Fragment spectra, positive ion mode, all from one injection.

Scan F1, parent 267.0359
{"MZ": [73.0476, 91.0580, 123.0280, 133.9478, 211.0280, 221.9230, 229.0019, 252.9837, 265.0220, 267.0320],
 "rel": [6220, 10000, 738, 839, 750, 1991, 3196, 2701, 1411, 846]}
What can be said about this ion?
No annotation. Retention 0.3 min.

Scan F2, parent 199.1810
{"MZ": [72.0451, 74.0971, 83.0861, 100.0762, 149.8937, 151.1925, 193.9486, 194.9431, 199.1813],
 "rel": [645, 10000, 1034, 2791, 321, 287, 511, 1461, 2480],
 "ion": ["C3H6NO+ (C8H17N lost)", "C4H12N+ (C7H11NO lost)", "C6H11+ (C5H12N2O lost)", "C5H10NO+ (C6H13N lost)", "", "", "", "", "precursor"]}
Best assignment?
Ion C11H23N2O+, likely [M+H]+ of C11H22N2O; structure open. Class: Organic carbonic acids and derivatives. Estimated probability 0.94. Retention 0.5 min.
Structure candidates for C11H22N2O [M+H]+, most likely first: 0.20 3-cyclohexyl-1,1-diethylurea, CCN(CC)C(=O)NC1CCCCC1; 0.80 none of these

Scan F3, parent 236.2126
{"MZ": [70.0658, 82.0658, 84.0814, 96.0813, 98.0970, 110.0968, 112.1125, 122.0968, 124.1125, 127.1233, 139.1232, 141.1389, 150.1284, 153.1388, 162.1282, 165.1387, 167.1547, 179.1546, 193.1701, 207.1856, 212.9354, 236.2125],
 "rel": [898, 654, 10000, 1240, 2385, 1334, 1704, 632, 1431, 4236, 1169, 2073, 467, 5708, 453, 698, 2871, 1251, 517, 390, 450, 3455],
 "ion": ["C4H8N+ (C10H18N2 lost)", "C5H8N+ (C9H18N2 lost)", "C5H10N+ (C9H16N2 lost)", "C6H10N+ (C8H16N2 lost)", "C6H12N+ (C8H14N2 lost)", "C7H12N+ (C7H14N2 lost)", "C7H14N+ (C7H12N2 lost)", "C8H12N+ (C6H14N2 lost)", "C8H14N+ (C6H12N2 lost)", "C7H15N2+ (C7H11N lost)", "C8H15N2+ (C6H11N lost)", "C8H17N2+ (C6H9N lost)", "C10H16N+ (C4H10N2 lost)", "C9H17N2+ (C5H9N lost)", "C11H16N+ (C3H10N2 lost)", "C10H17N2+ (C4H9N lost)", "C10H19N2+ (C4H7N lost)", "C11H19N2+ (C3H7N lost)", "C12H21N2+ (C2H5N lost)", "", "", "precursor"]}
What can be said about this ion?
Composition C14H26N3+; not identified further. Estimated probability 1.00. Retention 0.8 min.

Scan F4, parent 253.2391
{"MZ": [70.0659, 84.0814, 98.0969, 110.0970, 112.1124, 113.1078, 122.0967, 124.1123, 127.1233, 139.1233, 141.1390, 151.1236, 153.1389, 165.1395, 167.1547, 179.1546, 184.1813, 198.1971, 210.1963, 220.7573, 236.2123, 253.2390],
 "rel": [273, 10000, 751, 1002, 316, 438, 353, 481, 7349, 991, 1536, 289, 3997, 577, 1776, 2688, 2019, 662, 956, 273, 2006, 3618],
 "ion": ["", "C5H10N+ (C9H19N3 lost)", "C6H12N+ (C8H17N3 lost)", "C7H12N+ (C7H17N3 lost)", "", "C6H13N2+ (C8H16N2 lost)", "", "C8H14N+ (C6H15N3 lost)", "C7H15N2+ (C7H14N2 lost)", "C8H15N2+ (C6H14N2 lost)", "C8H17N2+ (C6H12N2 lost)", "", "C9H17N2+ (C5H12N2 lost)", "C10H17N2+ (C4H12N2 lost)", "C10H19N2+ (C4H10N2 lost)", "C11H19N2+ (C3H10N2 lost)", "C10H22N3+ (C4H7N lost)", "C11H24N3+ (C3H5N lost)", "C12H24N3+ (C2H5N lost)", "", "C14H26N3+ (NH3 lost)", "precursor"]}
Identity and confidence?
Composition C14H29N4+; not identified further. Estimated probability 1.00. Retention 0.9 min.

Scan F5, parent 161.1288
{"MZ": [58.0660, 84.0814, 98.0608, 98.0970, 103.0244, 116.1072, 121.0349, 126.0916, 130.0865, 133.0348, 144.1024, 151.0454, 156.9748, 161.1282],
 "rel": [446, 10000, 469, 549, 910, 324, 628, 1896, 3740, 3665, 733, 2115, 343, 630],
 "ion": ["C3H8N+ (C4H9NO2 lost)", "C5H10N+ (C2H7NO2 lost)", "C5H8NO+ (C2H9NO lost)", "C6H12N+ (CH5NO2 lost)", "", "", "", "C7H12NO+ (H2O + NH3 lost)", "C6H12NO2+ (CH5N lost)", "", "C7H14NO2+ (NH3 lost)", "", "", "precursor"]}
What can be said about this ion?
Composition C7H17N2O2+; not identified further. Class: Carboxylic acids and derivatives. Estimated probability 0.99. Retention 0.9 min.

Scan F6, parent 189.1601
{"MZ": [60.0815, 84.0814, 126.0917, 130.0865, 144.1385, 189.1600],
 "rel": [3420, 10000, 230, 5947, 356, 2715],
 "ion": ["C3H10N+ (C6H11NO2 lost)", "C5H10N+ (C4H11NO2 lost)", "", "C6H12NO2+ (C3H9N lost)", "", "precursor"]}
What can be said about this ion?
Composition C9H21N2O2+; not identified further. Class: Carboxylic acids and derivatives. Estimated probability 1.00. Retention 1.0 min.

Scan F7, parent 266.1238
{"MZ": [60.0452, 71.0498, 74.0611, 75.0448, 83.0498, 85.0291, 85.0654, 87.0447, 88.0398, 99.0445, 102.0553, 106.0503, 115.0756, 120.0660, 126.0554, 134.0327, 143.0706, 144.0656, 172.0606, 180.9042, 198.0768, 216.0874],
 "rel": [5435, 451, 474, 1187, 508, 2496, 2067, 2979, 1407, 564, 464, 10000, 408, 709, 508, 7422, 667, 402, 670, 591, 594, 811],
 "ion": ["C2H6NO+", "C4H7O+ (C6H13NO6 lost)", "C3H8NO+ (C7H12O6 lost)", "C3H7O2+ (C7H13NO5 lost)", "C5H7O+ (C5H13NO6 lost)", "C4H5O2+ (C6H15NO5 lost)", "C5H9O+ (C5H11NO6 lost)", "C4H7O2+ (C6H13NO5 lost)", "C3H6NO2+ (C7H14O5 lost)", "C5H7O2+ (C5H13NO5 lost)", "C4H8NO2+ (C6H12O5 lost)", "C3H8NO3+ (C7H12O4 lost)", "C6H11O2+ (C4H9NO5 lost)", "C4H10NO3+ (C6H10O4 lost)", "C6H8NO2+ (C4H12O5 lost)", "", "C7H11O3+ (C3H9NO4 lost)", "C6H10NO3+ (C4H10O4 lost)", "C7H10NO4+ (C3H10O3 lost)", "", "C9H12NO4+ (CH8O3 lost)", "C9H14NO5+ (CH6O2 lost)"]}
Which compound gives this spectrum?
Ion C10H20NO7+, likely [M+H]+ of C10H19NO7; structure open. Estimated probability 0.96. Retention 1.0 min.

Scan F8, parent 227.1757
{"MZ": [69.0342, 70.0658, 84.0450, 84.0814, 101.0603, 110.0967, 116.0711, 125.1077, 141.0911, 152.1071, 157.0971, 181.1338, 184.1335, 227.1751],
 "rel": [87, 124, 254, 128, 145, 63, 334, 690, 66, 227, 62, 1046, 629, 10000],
 "ion": ["C4H5O+ (C8H18N2O lost)", "C4H8N+ (C8H15NO2 lost)", "C4H6NO+ (C8H17NO lost)", "C5H10N+ (C7H13NO2 lost)", "C5H9O2+ (C7H14N2 lost)", "C7H12N+ (C5H11NO2 lost)", "C5H10NO2+ (C7H13N lost)", "C7H13N2+ (C5H10O2 lost)", "C8H13O2+ (C4H10N2 lost)", "C9H14NO+ (C3H9NO lost)", "C7H13N2O2+ (C5H10 lost)", "C10H17N2O+ (C2H6O lost)", "C10H18NO2+ (C2H5N lost)", "precursor"]}
Annotation?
Composition C12H23N2O2+; not identified further. Estimated probability 0.97. Retention 1.0 min.

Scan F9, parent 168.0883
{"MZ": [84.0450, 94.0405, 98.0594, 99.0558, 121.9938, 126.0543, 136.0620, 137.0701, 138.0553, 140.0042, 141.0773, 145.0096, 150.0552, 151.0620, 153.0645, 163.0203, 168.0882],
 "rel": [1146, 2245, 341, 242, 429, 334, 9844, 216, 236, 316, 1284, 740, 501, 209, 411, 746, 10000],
 "ion": ["C4H6NO+ (C2H4N4 lost)", "C4H4N3+ (C2H6N2O lost)", "", "", "", "", "C5H6N5+ (CH4O lost)", "", "", "", "C5H9N4O+ (HCN lost)", "", "", "", "", "", "precursor"]}
Best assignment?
Ion C6H10N5O+, likely [M+H]+ of C6H9N5O; structure open. Estimated probability 0.96. Retention 1.0 min.
Structure candidates for C6H9N5O [M+H]+, most likely first: 0.23 6-methoxy-5,7-dihydro-4H-purin-2-amine, COC1=NC(N)=NC2N=CNC12; 0.07 4-methoxy-8-methylidene-1H-1,3,5,7-tetrazocin-2-amine, C=C1N=CN=C(OC)N=C(N)N1; 0.03 6-methoxy-1,4-dihydropyrrolo[2,3-d]imidazole-2,5-diamine, COc1c(N)[nH]c2nc(N)[nH]c12; 0.67 none of these

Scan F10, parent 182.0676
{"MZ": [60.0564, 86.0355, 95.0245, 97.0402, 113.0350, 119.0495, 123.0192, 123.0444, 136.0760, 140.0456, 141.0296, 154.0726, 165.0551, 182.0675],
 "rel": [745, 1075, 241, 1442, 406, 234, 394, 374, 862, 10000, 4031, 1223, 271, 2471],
 "ion": ["", "", "", "C4H5N2O+ (C2H3N3O lost)", "C4H5N2O2+ (C2H3N3 lost)", "", "", "", "", "C5H6N3O2+ (CH2N2 lost)", "", "C5H8N5O+ (CO lost)", "", "precursor"]}
What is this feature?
Ion C6H8N5O2+, likely [M+H]+ of C6H7N5O2; structure open. Estimated probability 0.97. Retention 1.0 min.
Structure candidates for C6H7N5O2 [M+H]+, most likely first: 0.12 NC1=NC(=O)C2NC=NC2C(=O)N1; 0.11 4-hydroxy-2-imino-1,4a,8,8a-tetrahydropteridin-7-one, NC1=NC2NC(=O)C=NC2C(=O)N1; 0.06 NC(N)=NC(=O)c1c[nH]c(=O)cn1 (in silico); 0.05 2-amino-4a,5,7,8-tetrahydropteridine-4,6-dione, NC1=NC(=O)C2NC(=O)CNC2=N1; 0.66 none of these

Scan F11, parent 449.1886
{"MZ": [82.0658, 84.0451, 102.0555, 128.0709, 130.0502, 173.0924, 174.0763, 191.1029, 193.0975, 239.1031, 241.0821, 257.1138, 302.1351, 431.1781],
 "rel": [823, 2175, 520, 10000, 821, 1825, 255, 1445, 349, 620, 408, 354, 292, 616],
 "ion": ["C5H8N+", "C4H6NO+", "C4H8NO2+", "C6H10NO2+", "C5H8NO3+", "C7H13N2O3+", "", "C7H15N2O4+", "", "C11H15N2O4+", "C10H13N2O5+", "", "", "C17H27N4O9+ (H2O lost)"]}
Identity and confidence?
Ion C17H29N4O10+, likely [M+H]+ of C17H28N4O10; structure open. Class: Carboxylic acids and derivatives. Estimated probability 1.00. Retention 1.0 min.
Structure candidates for C17H28N4O10 [M+H]+, most likely first: 0.11 NC(CCCC(NC(=O)CCC(NC(=O)C(N)CCC(=O)O)C(=O)O)C(=O)O)C(=O)O (in silico); 0.07 NC(CCCC(NC(=O)CCC(NC(=O)CCC(N)C(=O)O)C(=O)O)C(=O)O)C(=O)O (in silico); 0.82 none of these

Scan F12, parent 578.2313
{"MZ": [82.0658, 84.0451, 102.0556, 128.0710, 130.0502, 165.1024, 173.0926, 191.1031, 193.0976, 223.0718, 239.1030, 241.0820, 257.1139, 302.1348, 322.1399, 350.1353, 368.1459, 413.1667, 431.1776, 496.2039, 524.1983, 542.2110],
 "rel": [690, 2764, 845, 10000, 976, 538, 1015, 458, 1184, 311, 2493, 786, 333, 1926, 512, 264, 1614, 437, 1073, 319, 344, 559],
 "ion": ["C5H8N+", "C4H6NO+", "C4H8NO2+", "C6H10NO2+", "C5H8NO3+", "C9H13N2O+", "C7H13N2O3+", "C7H15N2O4+", "C10H13N2O2+", "", "C11H15N2O4+", "C10H13N2O5+", "", "C12H20N3O6+", "C15H20N3O5+", "", "C16H22N3O7+", "", "", "", "", "C22H32N5O11+ (2 H2O lost)"]}
Which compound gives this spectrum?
Ion C22H36N5O13+, likely [M+H]+ of C22H35N5O13; structure open. Class: Carboxylic acids and derivatives. Estimated probability 0.97. Retention 1.0 min.
Structure candidates for C22H35N5O13 [M+H]+, most likely first: 0.11 NC(CCC(=O)NC(CCCC(NC(=O)CCC(NC(=O)CCC(N)C(=O)O)C(=O)O)C(=O)O)C(=O)O)C(=O)O (in silico); 0.05 NC(CCCC(NC(=O)CCC(NC(=O)CCC(NC(=O)CCC(N)C(=O)O)C(=O)O)C(=O)O)C(=O)O)C(=O)O (in silico); 0.84 none of these

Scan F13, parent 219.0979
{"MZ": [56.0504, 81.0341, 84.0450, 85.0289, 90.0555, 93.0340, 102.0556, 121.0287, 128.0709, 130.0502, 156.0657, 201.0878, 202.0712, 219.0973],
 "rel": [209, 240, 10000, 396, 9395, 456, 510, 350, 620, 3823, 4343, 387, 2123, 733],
 "ion": ["C3H6N+ (C5H9NO5 lost)", "", "C4H6NO+ (C4H9NO4 lost)", "C4H5O2+ (C4H10N2O3 lost)", "C3H8NO2+ (C5H7NO3 lost)", "", "C4H8NO2+ (*CCC(N)C(=O)O)", "", "C6H10NO2+ (C2H5NO3 lost)", "C5H8NO3+ (C3H7NO2 lost)", "C7H10NO3+ (CH5NO2 lost)", "C8H13N2O4+ (H2O lost)", "C8H12NO5+ (NH3 lost)", "precursor"]}
What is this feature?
[M+H]+, C8H14N2O5, CC(NC(=O)CCC(N)C(=O)O)C(=O)O, Gamma-Glutamylalanine [level 2]. Compound class: Organic acids and derivatives / Carboxylic acids and derivatives. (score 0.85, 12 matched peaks). Retention 1.0 min.

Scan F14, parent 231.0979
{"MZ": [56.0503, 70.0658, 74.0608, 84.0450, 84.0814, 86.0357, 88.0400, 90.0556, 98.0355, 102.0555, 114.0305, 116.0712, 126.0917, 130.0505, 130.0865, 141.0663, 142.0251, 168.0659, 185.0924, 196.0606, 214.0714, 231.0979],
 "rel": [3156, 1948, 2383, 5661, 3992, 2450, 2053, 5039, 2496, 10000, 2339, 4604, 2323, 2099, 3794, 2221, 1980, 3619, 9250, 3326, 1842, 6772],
 "ion": ["C3H6N+ (C6H9NO5 lost)", "C4H8N+ (C5H7NO5 lost)", "C3H8NO+ (C6H7NO4 lost)", "C4H6NO+ (C5H9NO4 lost)", "C5H10N+ (C4H5NO5 lost)", "", "C3H6NO2+ (C6H9NO3 lost)", "C3H8NO2+ (C6H7NO3 lost)", "", "C4H8NO2+ (C5H7NO3 lost)", "", "C5H10NO2+ (C4H5NO3 lost)", "C7H12NO+ (C2H3NO4 lost)", "C5H8NO3+ (C4H7NO2 lost)", "C6H12NO2+ (C3H3NO3 lost)", "C6H9N2O2+ (C3H6O3 lost)", "", "C8H10NO3+ (CH5NO2 lost)", "C8H13N2O3+ (CH2O2 lost)", "C9H10NO4+ (H2O + NH3 lost)", "C9H12NO5+ (NH3 lost)", "precursor"]}
Best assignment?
Composition C9H15N2O5+; not identified further. Class: Carboxylic acids and derivatives. Estimated probability 0.99. Retention 1.0 min.

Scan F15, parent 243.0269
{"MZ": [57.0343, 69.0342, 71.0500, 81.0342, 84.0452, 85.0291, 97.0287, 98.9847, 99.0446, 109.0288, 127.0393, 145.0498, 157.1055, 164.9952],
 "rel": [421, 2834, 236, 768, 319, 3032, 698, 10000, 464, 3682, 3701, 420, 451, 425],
 "ion": ["C3H5O+ (C3H7O7P lost)", "C4H5O+ (C2H7O7P lost)", "", "C5H5O+ (CH7O7P lost)", "", "C4H5O2+ (C2H7O6P lost)", "C5H5O2+ (CH7O6P lost)", "H4O4P+ (C6H8O4 lost)", "C5H7O2+ (CH5O6P lost)", "C6H5O2+ (H7O6P lost)", "C6H7O3+ (H5O5P lost)", "C6H9O4+ (H3PO4 lost)", "", "C4H6O5P+ (C2H6O3 lost)"]}
Annotation?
Composition C6H12O8P+; not identified further. Class: Organooxygen compounds. Estimated probability 1.00. Retention 1.1 min.

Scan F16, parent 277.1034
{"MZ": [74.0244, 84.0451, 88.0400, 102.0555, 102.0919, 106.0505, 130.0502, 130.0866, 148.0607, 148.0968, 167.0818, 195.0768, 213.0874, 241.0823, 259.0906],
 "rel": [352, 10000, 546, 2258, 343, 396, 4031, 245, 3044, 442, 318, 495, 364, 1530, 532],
 "ion": ["", "C4H6NO+ (C6H11NO6 lost)", "C3H6NO2+ (C7H11NO5 lost)", "C4H8NO2+ (C6H9NO5 lost)", "", "", "C5H8NO3+ (C5H9NO4 lost)", "", "C5H10NO4+ (C5H7NO3 lost)", "C6H14NO3+ (C4H3NO4 lost)", "", "C9H11N2O3+ (CH6O4 lost)", "", "C10H13N2O5+ (2 H2O lost)", ""]}
Best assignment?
Ion C10H17N2O7+, likely [M+H]+ of C10H16N2O7; structure open. Class: Carboxylic acids and derivatives. Estimated probability 0.99. Retention 1.2 min.
Structure candidates for C10H16N2O7 [M+H]+, most likely first: 0.58 Glu-glu, NC(CCC(=O)O)C(=O)NC(CCC(=O)O)C(=O)O; 0.07 .gamma.-Glutamyl-L-glutamic Acid, NC(CCC(=O)NC(CCC(=O)O)C(=O)O)C(=O)O; 0.35 none of these

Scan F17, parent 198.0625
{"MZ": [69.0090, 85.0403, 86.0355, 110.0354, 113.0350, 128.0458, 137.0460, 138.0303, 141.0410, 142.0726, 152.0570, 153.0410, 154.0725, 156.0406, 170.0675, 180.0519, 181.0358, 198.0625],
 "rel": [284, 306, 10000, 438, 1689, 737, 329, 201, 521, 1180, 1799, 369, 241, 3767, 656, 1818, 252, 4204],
 "ion": ["", "", "", "C4H4N3O+ (C2H4N2O2 lost)", "C4H5N2O2+ (C2H3N3O lost)", "C4H6N3O2+ (C2H2N2O lost)", "", "", "C4H5N4O2+ (C2H3NO lost)", "", "C5H6N5O+ (CH2O2 lost)", "", "", "C5H6N3O3+ (CH2N2 lost)", "C5H8N5O2+ (CO lost)", "C6H6N5O2+ (H2O lost)", "", "precursor"]}
Identity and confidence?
Composition C6H8N5O3+; not identified further. Estimated probability 1.00. Retention 1.2 min.

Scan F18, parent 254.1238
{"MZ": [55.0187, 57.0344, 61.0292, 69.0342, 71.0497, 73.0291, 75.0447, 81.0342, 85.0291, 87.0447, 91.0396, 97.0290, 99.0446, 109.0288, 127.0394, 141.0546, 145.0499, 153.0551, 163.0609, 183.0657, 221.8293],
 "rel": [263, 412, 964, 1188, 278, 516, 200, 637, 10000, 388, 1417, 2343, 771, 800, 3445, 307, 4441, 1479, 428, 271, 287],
 "ion": ["", "C3H5O+ (C6H15NO6 lost)", "C2H5O2+ (C7H15NO5 lost)", "C4H5O+ (C5H15NO6 lost)", "", "C3H5O2+ (C6H15NO5 lost)", "", "C5H5O+ (C4H15NO6 lost)", "C4H5O2+ (C5H15NO5 lost)", "", "C3H7O3+ (C6H13NO4 lost)", "C5H5O2+ (C4H15NO5 lost)", "C5H7O2+ (C4H13NO5 lost)", "C6H5O2+ (C3H15NO5 lost)", "C6H7O3+ (C3H13NO4 lost)", "", "C6H9O4+ (C3H11NO3 lost)", "C8H9O3+ (CH11NO4 lost)", "C6H11O5+ (C3H9NO2 lost)", "", ""]}
What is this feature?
Ion C9H20NO7+, likely [M+NH4]+ of C9H16O7; structure open. Estimated probability 0.96. Retention 1.2 min.
Structure candidates for C9H16O7 [M+NH4]+, most likely first: 0.14 CC(=O)COC1OC(CO)C(O)C(O)C1O; 0.08 2-(hydroxymethyl)-6-(oxiran-2-ylmethoxy)oxane-3,4,5-triol, OCC1OC(OCC2CO2)C(O)C(O)C1O; 0.03 COC1COC2C(O1)OC(CO)C(O)C2O; 0.75 none of these

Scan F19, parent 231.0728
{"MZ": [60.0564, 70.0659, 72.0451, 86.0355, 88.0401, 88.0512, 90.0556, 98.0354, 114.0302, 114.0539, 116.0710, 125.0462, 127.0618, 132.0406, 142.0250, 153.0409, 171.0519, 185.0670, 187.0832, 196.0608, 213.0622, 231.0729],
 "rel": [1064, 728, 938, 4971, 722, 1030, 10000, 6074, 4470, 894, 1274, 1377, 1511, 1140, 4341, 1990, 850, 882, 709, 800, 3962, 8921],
 "ion": ["", "C4H8N+ (C3H3N3O5 lost)", "C3H6NO+ (C4H5N3O4 lost)", "", "", "", "C3H8NO2+ (C4H3N3O3 lost)", "C3H4N3O+ (C4H7NO4 lost)", "C3H4N3O2+ (C4H7NO3 lost)", "", "C5H10NO2+ (C2HN3O3 lost)", "C4H5N4O+ (C3H6O4 lost)", "C4H7N4O+ (C3H4O4 lost)", "C3H6N3O3+ (C4H5NO2 lost)", "C4H4N3O3+ (C3H7NO2 lost)", "C5H5N4O2+ (C2H6O3 lost)", "C5H7N4O3+ (C2H4O2 lost)", "C6H9N4O3+ (CH2O2 lost)", "C6H11N4O3+ (CO2 lost)", "", "C7H9N4O4+ (H2O lost)", "precursor"]}
What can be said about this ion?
Ion C7H11N4O5+, likely [M+H]+ of C7H10N4O5; structure open. Class: Carboxylic acids and derivatives. Estimated probability 0.98. Retention 1.2 min.

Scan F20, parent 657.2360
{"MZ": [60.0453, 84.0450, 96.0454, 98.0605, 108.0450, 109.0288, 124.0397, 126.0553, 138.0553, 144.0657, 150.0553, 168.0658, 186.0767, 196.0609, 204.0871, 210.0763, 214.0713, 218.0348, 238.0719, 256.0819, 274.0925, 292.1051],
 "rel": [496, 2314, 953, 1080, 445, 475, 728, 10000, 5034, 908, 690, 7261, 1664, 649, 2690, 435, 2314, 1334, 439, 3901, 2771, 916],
 "ion": ["C2H6NO+", "C4H6NO+", "C5H6NO+", "C5H8NO+", "C6H6NO+", "C6H5O2+", "C6H6NO2+", "C6H8NO2+", "C7H8NO2+", "C6H10NO3+", "C8H8NO2+", "C8H10NO3+", "C8H12NO4+", "C9H10NO4+", "C8H14NO5+", "C10H12NO4+", "C9H12NO5+", "", "C11H12NO5+", "C11H14NO6+", "C11H16NO7+", ""]}
Which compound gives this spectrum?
Composition C25H41N2O18+; not identified further. Class: Organooxygen compounds. Estimated probability 1.00. Retention 1.2 min.

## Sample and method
Sample origin: Synechococcus elongatus
Instrument: Q Exactive HF
This injection: genotype: cutA knockout; treatment: CutA protein flow injection; extract: 20% methanol
Dataset: Native metabolomics of E.coli CutA with cell extracts of E.coli and S.elongatus WT and deltaCutA
